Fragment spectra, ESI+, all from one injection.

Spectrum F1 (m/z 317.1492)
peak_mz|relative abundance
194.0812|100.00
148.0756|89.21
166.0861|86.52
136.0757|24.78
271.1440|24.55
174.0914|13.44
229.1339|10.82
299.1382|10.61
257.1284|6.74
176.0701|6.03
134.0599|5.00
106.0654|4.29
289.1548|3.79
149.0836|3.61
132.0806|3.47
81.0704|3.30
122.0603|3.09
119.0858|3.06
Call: C17H21N2O4+; most likely C17H20N2O4 as [M+H]+. No structure assigned. RT 5.7 min.
Fragment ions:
  106.0654 = C7H8N+
  134.0599 = C8H8NO+
  136.0757 = C8H10NO+
  148.0756 = C9H10NO+
  166.0861 = C9H12NO2+
  174.0914 = C11H12NO+
  176.0701 = C10H10NO2+
  194.0812 = C10H12NO3+
  229.1339 = C14H17N2O+ loss of C3H4O3
  257.1284 = C15H17N2O2+ loss of C2H4O2
  271.1440 = C16H19N2O2+ loss of CH2O2
Chance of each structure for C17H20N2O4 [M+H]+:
  Cc1c(C=O)[nH]c(Cc2[nH]c(C=O)c(C)c2CCC(=O)O)c1C (in silico) 13%
  Cc1c(C=O)[nH]c(Cc2[nH]c(C=O)c(CCC(=O)O)c2C)c1C (in silico) 3%
  something else 84%

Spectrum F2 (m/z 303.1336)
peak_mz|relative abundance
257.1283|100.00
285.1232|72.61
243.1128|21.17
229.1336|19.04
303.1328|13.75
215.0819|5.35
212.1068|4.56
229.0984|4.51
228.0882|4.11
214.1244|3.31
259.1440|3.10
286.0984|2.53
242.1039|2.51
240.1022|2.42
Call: Ion formula C16H19N2O4+; adduct and structure open. RT 5.8 min.
Fragment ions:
  212.1068 = C14H14NO+ loss of C2H5NO3
  215.0819 = C12H11N2O2+ loss of C4H8O2
  229.1336 = C14H17N2O+ loss of C2H2O3
  243.1128 = C14H15N2O2+ loss of C2H4O2
  257.1283 = C15H17N2O2+ loss of CH2O2
  285.1232 = C16H17N2O3+ loss of H2O
  303.1328 = precursor

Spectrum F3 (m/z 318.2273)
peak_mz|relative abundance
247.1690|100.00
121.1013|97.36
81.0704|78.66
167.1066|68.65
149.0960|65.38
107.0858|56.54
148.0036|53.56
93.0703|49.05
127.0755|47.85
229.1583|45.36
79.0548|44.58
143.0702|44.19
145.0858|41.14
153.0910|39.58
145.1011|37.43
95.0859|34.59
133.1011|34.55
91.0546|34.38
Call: C16H32NO5+; most likely C16H28O5 as [M+NH4]+. No structure assigned. RT 5.8 min.
Fragment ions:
  79.0548 = C6H7+
  81.0704 = C6H9+
  91.0546 = C7H7+
  93.0703 = C7H9+
  95.0859 = C7H11+
  107.0858 = C8H11+
  127.0755 = C7H11O2+
  133.1011 = C10H13+
  143.0702 = C7H11O3+
  145.0858 = C7H13O3+
  145.1011 = C11H13+
  149.0960 = C10H13O+
  153.0910 = C9H13O2+
  167.1066 = C10H15O2+
  229.1583 = C16H21O+ loss of H11NO4
  247.1690 = C16H23O2+ loss of H9NO3

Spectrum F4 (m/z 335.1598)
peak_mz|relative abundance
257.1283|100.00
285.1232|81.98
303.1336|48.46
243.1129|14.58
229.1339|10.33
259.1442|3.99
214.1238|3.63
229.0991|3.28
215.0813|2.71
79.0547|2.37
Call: C17H23N2O5+; most likely C17H22N2O5 as [M+H]+. No structure assigned. RT 5.8 min.
Fragment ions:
  229.1339 = C14H17N2O+
  243.1129 = C14H15N2O2+ loss of C3H8O3
  257.1283 = C15H17N2O2+ loss of C2H6O3
  285.1232 = C16H17N2O3+ loss of CH6O2
  303.1336 = C16H19N2O4+ loss of CH4O

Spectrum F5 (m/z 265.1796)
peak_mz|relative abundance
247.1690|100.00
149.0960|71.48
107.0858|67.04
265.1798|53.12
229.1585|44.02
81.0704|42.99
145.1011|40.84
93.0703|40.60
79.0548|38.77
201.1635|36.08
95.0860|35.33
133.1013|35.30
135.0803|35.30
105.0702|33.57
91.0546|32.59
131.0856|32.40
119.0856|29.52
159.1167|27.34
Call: Level 3: related to the [M+H]+ ion of 8-[3-oxo-2-[(E)-pent-2-enyl]cyclopenten-1-yl]octanoic acid, CCC=CCC1=C(CCCCCCCC(=O)O)CCC1=O, with -C2H4 (-28.0313 Da). (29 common, 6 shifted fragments) Likely C16H24O3, observed as [M+H]+. The link is tentative. RT 5.8 min.
Fragment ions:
  79.0548 = C6H7+
  81.0704 = C6H9+
  91.0546 = C7H7+
  93.0703 = C7H9+
  95.0860 = C7H11+
  105.0702 = C8H9+
  107.0858 = C8H11+
  119.0856 = C9H11+
  131.0856 = C10H11+
  133.1013 = C10H13+
  135.0803 = C9H11O+
  145.1011 = C11H13+
  149.0960 = C10H13O+
  159.1167 = C12H15+
  229.1585 = C16H21O+ loss of 2 H2O
  247.1690 = C16H23O2+ loss of H2O
  265.1798 = precursor

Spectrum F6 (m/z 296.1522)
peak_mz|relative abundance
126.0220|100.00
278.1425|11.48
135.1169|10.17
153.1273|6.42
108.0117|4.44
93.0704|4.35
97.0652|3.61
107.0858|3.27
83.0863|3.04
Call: C12H26NO5S+; most likely C12H25NO5S as [M+H]+. No structure assigned. Class: Fatty Acyls. RT 5.8 min.
Fragment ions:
  93.0704 = C7H9+
  108.0117 = C2H6NO2S+
  126.0220 = C2H8NO3S+
  135.1169 = C10H15+
  153.1273 = C10H17O+
  278.1425 = C12H24NO4S+ loss of H2O

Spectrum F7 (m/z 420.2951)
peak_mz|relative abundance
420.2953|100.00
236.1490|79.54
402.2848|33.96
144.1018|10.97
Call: Formula only (level 4): C21H41NO7, [M+H]+. RT 5.8 min.
Fragment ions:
  144.1018 = C7H14NO2+
  236.1490 = C10H22NO5+
  402.2848 = C21H40NO6+ loss of H2O
  420.2953 = precursor

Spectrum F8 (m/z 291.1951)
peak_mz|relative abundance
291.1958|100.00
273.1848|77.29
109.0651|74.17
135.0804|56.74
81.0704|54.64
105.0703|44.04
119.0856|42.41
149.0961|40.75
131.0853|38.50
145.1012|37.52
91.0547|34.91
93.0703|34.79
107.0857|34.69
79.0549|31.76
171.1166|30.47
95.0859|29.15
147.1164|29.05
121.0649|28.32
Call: Level 3: related to the [M+H]+ ion of 8-[3-oxo-2-[(E)-pent-2-enyl]cyclopenten-1-yl]octanoic acid, CCC=CCC1=C(CCCCCCCC(=O)O)CCC1=O, with -H2 (-2.0157 Da). (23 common, 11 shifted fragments) Likely C18H26O3, observed as [M+H]+. Likely change: two fewer hydrogens (one more ring or double bond). The formula is firmer than the structure. RT 5.9 min.
Fragment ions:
  79.0549 = C6H7+
  81.0704 = C6H9+
  91.0547 = C7H7+
  93.0703 = C7H9+
  95.0859 = C7H11+
  105.0703 = C8H9+
  107.0857 = C8H11+
  109.0651 = C7H9O+
  119.0856 = C9H11+
  121.0649 = C8H9O+
  131.0853 = C10H11+
  135.0804 = C9H11O+
  145.1012 = C11H13+
  147.1164 = C11H15+
  149.0961 = C10H13O+
  171.1166 = C13H15+
  273.1848 = C18H25O2+ loss of H2O
  291.1958 = precursor

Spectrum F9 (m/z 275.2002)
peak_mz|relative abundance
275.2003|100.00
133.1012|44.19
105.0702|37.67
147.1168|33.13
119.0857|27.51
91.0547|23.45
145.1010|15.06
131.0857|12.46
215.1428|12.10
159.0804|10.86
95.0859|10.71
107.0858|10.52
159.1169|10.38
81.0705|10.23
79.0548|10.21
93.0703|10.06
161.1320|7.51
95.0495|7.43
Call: Ion formula C18H27O2+; adduct and structure open. Class: Fatty Acyls. RT 5.9 min.
Fragment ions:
  79.0548 = C6H7+
  81.0705 = C6H9+
  91.0547 = C7H7+
  93.0703 = C7H9+
  95.0495 = C6H7O+
  95.0859 = C7H11+
  105.0702 = C8H9+
  107.0858 = C8H11+
  119.0857 = C9H11+
  131.0857 = C10H11+
  133.1012 = C10H13+
  145.1010 = C11H13+
  147.1168 = C11H15+
  159.0804 = C11H11O+
  159.1169 = C12H15+
  161.1320 = C12H17+
  215.1428 = C15H19O+ loss of C3H8O
  275.2003 = precursor

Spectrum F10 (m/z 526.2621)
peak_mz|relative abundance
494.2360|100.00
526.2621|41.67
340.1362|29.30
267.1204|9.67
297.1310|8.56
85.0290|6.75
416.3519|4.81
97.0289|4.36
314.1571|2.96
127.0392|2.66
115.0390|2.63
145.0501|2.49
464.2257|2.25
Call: C24H41NNaO10+; most likely C24H41NO10 as [M+Na]+. No structure assigned. Class: Pyranodioxins. RT 6.0 min.
Fragment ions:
  85.0290 = C4H5O2+
  97.0289 = C5H5O2+
  267.1204 = C12H20NaO5+
  297.1310 = C13H22NaO6+
  340.1362 = C14H23NNaO7+
  494.2360 = C23H37NNaO9+ loss of CH4O
  526.2621 = precursor
Chance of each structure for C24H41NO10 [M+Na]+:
  Mycalamide A, C=C1CC(OC)(C(O)C(=O)NC2OCOC3C2OC(CC(O)CO)C(C)(C)C3OC)OC(C)C1C 23%
  something else 77%

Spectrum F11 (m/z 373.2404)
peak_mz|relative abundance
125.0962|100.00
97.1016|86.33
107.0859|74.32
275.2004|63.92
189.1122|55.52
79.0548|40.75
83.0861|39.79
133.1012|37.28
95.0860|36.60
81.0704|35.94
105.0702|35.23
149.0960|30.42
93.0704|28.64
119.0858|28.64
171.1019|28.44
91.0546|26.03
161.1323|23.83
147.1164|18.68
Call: Formula only (level 4): C20H36O4S, [M+H]+. RT 6.0 min.
Fragment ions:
  79.0548 = C6H7+
  81.0704 = C6H9+
  83.0861 = C6H11+
  91.0546 = C7H7+
  93.0704 = C7H9+
  95.0860 = C7H11+
  97.1016 = C7H13+
  105.0702 = C8H9+
  107.0859 = C8H11+
  119.0858 = C9H11+
  125.0962 = C8H13O+
  133.1012 = C10H13+
  147.1164 = C11H15+
  149.0960 = C10H13O+
  161.1323 = C12H17+
  171.1019 = C9H15O3+
  189.1122 = C9H17O4+
  275.2004 = C18H27O2+ loss of C2H10O2S

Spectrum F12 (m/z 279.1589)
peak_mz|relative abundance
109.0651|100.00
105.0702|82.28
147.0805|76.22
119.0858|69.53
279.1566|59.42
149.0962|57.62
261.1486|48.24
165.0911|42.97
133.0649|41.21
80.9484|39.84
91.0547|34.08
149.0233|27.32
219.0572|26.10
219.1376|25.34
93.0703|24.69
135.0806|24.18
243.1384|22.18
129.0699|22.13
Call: No annotation. RT 6.0 min.

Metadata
Source given for the study: environmental samples
Instrument: Q Exactive
Preparation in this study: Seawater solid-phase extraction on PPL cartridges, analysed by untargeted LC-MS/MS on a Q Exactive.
Material: coastal sea water DOM
Extract: PPL solid-phase extraction
Dataset: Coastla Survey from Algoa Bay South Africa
